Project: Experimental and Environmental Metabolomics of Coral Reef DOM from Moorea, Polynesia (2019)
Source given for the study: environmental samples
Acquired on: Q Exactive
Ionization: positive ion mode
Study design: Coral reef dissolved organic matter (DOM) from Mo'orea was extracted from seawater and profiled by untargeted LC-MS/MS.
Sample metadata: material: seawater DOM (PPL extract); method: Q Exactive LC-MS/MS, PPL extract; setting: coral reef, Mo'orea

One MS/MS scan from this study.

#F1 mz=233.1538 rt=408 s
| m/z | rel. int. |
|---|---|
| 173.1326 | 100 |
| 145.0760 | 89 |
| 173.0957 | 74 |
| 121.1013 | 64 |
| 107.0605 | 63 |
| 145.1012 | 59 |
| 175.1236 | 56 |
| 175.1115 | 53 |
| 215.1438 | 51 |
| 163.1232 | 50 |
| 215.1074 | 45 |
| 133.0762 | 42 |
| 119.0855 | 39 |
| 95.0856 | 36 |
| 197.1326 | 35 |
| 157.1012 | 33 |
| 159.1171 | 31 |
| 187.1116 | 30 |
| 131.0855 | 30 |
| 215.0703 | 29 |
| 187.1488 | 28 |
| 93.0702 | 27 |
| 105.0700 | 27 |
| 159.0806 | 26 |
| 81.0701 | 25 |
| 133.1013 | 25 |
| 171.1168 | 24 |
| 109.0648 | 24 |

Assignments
F1 (233.1538): Ion formula C15H21O2+; adduct and structure open.
Peaks: m/z 81.0701 C6H9+; m/z 93.0702 C7H9+; m/z 95.0856 C7H11+; m/z 105.0700 C8H9+; m/z 109.0648 C7H9O+; m/z 119.0855 C9H11+; m/z 121.1013 C9H13+; m/z 131.0855 C10H11+; m/z 133.1013 C10H13+; m/z 145.1012 C11H13+; m/z 157.1012 C12H13+; m/z 159.0806 C11H11O+; m/z 159.1171 C12H15+; m/z 171.1168 C13H15+; m/z 173.0957 C12H13O+; m/z 173.1326 C13H17+; m/z 175.1115 C12H15O+; m/z 187.1116 C13H15O+; m/z 187.1488 C14H19+; m/z 197.1326 C15H17+; m/z 215.1438 C15H19O+
